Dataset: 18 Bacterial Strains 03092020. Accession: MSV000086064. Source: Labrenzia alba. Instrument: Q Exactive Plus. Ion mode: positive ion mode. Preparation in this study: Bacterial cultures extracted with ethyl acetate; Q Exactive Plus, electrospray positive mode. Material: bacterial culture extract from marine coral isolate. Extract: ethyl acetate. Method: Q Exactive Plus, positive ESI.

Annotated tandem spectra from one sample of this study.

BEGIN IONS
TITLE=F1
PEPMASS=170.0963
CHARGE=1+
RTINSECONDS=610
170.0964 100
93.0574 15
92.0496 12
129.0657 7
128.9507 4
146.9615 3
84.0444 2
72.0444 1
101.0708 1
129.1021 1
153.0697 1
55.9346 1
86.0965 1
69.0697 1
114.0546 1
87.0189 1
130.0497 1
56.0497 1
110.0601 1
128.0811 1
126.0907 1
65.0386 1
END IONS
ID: Composition C12H12N+; not identified further. Class: Benzene and substituted derivatives.

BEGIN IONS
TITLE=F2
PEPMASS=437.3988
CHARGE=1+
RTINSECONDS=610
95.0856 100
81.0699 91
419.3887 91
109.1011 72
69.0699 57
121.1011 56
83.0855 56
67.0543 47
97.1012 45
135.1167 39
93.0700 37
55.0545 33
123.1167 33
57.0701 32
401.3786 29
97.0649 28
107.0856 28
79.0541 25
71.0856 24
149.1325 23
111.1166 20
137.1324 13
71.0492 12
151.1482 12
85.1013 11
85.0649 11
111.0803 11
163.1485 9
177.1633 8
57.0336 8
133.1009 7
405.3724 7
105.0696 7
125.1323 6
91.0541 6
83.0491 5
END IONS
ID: Composition C28H53O3+; not identified further. Class: Fatty Acyls.

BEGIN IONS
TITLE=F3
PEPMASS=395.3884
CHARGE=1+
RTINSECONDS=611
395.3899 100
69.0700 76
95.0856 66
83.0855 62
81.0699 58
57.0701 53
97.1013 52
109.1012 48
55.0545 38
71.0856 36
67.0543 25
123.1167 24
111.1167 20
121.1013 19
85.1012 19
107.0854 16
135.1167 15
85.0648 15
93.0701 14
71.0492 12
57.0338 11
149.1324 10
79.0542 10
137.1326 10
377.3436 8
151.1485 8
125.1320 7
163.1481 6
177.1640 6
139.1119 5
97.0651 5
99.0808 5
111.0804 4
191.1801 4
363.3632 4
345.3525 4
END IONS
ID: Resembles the [M+H]+ spectrum of FA 22:1 (m/z 339.3258); the precursor differs by +C4H8. So [M+H]+ of C26H50O2. Probably C4H8 more (longer chain); the site is not known.

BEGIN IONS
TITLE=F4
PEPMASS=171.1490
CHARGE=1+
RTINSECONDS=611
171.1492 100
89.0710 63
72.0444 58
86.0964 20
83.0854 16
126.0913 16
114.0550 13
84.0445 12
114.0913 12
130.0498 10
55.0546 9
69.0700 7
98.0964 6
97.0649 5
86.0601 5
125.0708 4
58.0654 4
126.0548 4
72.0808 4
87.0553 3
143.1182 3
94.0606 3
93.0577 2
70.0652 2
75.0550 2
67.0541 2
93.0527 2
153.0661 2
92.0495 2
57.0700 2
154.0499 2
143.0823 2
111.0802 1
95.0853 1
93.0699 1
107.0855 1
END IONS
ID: C9H19N2O+; most likely C9H18N2O as [M+H]+. No structure assigned.
Structure candidates for C9H18N2O [M+H]+, most likely first: 3-Cyclohexyl-1,1-dimethylurea, CN(C)C(=O)NC1CCCCC1, p=36%; something else, p=64%

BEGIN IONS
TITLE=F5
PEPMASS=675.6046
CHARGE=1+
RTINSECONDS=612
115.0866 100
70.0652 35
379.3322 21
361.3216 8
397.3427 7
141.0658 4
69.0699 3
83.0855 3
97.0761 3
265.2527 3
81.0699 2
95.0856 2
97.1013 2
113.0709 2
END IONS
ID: Composition C42H79N2O4+; not identified further. This ion alone may not settle the call.

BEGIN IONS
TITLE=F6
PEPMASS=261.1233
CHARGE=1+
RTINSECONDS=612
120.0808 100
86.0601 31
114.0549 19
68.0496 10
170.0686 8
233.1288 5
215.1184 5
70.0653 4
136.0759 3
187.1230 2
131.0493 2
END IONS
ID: [M+H]+ of C14H16N2O3. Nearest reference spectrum cyclo(Phe-4-Hyp), c1cccc(CC2NC(=O)C3CC(O)CN3C2=O)c1; the fit is partial, so an isomer is as likely. The spectrum does not separate it from cyclo(-L-Phe-D-6-Hyp) (O=C1C(Cc2ccccc2)NC(=O)C2(O)CCCN12). Belongs to Organic acids and derivatives > Carboxylic acids and derivatives.

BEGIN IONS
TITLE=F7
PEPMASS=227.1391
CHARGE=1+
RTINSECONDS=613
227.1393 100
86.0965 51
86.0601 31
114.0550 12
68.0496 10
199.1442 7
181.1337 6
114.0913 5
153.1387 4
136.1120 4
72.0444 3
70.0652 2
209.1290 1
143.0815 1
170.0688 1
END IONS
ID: [M+H]+, C11H18N2O3, CC(C)CC1NC(=O)C2CC(O)CN2C1=O, cyclo(L-Leu-L-4-Hyp) [level 2] A positional isomer or stereoisomer could give the same spectrum. (Organic acids and derivatives / Carboxylic acids and derivatives)

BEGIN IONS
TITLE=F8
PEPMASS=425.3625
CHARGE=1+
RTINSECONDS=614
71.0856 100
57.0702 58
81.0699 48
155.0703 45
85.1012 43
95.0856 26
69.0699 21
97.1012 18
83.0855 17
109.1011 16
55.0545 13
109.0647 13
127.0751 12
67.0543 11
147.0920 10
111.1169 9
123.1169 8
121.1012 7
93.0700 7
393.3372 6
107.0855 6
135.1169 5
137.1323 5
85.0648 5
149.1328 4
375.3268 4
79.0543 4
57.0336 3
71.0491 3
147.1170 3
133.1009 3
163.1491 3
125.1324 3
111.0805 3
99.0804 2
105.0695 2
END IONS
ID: C26H49O4+; most likely C26H48O4 as [M+H]+. No structure assigned.
Structure candidates for C26H48O4 [M+H]+, most likely first: DINCH, CC(C)CCCCCCOC(=O)C1CCCCC1C(=O)OCCCCCCC(C)C, p=26%; CC(C)CCCCCCCCCCCCCCCOC(=O)C1CCCCC1C(=O)O, p=10%; something else, p=64%

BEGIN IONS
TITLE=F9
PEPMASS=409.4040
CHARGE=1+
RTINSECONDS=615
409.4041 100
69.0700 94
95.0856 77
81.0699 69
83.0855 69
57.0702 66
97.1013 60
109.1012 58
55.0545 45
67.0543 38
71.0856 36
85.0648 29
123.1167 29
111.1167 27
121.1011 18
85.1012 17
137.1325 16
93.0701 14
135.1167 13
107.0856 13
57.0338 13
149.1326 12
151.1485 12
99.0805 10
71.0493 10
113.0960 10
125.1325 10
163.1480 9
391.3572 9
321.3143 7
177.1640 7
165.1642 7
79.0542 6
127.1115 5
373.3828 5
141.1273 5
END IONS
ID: C27H53O2+; most likely C27H52O2 as [M+H]+. No structure assigned.

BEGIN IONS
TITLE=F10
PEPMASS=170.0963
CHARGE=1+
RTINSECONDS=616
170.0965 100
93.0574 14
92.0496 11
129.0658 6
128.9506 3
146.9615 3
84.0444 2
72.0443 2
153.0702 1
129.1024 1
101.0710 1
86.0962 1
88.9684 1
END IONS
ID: Composition C12H12N+; not identified further. Class: Benzene and substituted derivatives.

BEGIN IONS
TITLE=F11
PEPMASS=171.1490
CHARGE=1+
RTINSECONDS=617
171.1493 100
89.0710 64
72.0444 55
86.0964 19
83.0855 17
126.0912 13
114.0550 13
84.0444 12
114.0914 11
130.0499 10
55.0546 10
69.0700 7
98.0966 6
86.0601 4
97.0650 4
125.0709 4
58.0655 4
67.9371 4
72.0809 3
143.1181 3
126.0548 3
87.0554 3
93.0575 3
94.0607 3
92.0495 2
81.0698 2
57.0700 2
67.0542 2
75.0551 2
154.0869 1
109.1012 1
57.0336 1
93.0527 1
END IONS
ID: C9H19N2O+; most likely C9H18N2O as [M+H]+. No structure assigned.
Structure candidates for C9H18N2O [M+H]+, most likely first: 3-Cyclohexyl-1,1-dimethylurea, CN(C)C(=O)NC1CCCCC1, p=36%; something else, p=64%

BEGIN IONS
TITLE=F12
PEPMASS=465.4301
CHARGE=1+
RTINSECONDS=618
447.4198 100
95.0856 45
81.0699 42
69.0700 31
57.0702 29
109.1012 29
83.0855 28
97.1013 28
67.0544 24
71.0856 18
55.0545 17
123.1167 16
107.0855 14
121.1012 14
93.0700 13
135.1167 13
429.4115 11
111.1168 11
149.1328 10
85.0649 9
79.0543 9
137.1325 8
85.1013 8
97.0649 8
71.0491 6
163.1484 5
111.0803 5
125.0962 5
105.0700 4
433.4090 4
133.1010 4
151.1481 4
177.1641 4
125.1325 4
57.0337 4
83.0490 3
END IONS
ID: Composition C30H57O3+; not identified further. Class: Fatty Acyls.

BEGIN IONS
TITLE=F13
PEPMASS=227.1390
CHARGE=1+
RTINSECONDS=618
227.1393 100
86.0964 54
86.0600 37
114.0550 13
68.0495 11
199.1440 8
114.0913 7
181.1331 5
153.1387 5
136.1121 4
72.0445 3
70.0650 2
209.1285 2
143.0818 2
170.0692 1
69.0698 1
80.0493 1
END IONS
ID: Putatively cyclo(L-Leu-L-4-Hyp) (C11H18N2O3, [M+H]+): CC(C)CC1NC(=O)C2CC(O)CN2C1=O Isomers are not excluded. Class: Organic acids and derivatives / Carboxylic acids and derivatives.

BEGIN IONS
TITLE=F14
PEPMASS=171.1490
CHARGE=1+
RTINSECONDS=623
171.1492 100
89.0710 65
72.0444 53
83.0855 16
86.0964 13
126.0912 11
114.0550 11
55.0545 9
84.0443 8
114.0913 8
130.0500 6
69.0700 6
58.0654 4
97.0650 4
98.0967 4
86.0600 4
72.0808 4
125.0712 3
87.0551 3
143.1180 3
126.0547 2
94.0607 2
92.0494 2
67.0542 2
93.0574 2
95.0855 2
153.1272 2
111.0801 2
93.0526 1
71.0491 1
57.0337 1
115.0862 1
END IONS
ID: C9H19N2O+; most likely C9H18N2O as [M+H]+. No structure assigned.
Structure candidates for C9H18N2O [M+H]+, most likely first: 3-Cyclohexyl-1,1-dimethylurea, CN(C)C(=O)NC1CCCCC1, p=36%; something else, p=64%

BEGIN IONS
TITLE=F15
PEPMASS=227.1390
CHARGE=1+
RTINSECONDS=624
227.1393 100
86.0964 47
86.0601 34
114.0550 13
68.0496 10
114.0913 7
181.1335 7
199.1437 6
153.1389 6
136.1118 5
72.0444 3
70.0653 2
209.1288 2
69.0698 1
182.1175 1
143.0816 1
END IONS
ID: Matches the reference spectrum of cyclo(L-Leu-L-4-Hyp). Formula C11H18N2O3, ion [M+H]+, structure CC(C)CC1NC(=O)C2CC(O)CN2C1=O. Isomers are not excluded. Belongs to Carboxylic acids and derivatives.

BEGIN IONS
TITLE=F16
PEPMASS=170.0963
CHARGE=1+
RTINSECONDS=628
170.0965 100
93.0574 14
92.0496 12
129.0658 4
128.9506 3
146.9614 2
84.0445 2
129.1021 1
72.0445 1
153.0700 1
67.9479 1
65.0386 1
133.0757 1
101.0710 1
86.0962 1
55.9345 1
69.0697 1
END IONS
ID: Composition C12H12N+; not identified further. Class: Benzene and substituted derivatives.

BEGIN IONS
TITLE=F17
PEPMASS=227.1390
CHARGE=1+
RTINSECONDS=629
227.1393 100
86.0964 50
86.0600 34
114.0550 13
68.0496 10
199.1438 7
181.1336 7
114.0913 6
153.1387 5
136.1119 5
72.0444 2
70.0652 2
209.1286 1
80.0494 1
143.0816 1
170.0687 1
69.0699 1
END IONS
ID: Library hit: cyclo(L-Leu-L-4-Hyp); C11H18N2O3; [M+H]+; CC(C)CC1NC(=O)C2CC(O)CN2C1=O. Isomers are not excluded. Belongs to Carboxylic acids and derivatives.

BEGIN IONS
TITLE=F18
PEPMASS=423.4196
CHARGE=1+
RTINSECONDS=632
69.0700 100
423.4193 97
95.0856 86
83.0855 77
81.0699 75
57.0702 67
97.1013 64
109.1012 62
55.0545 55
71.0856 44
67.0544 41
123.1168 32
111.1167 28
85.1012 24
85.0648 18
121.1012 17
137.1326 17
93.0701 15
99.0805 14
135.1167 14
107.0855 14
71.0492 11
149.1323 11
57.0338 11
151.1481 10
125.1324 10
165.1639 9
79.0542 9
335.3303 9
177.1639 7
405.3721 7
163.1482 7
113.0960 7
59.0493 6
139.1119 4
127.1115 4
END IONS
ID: Composition C28H55O2+; not identified further.
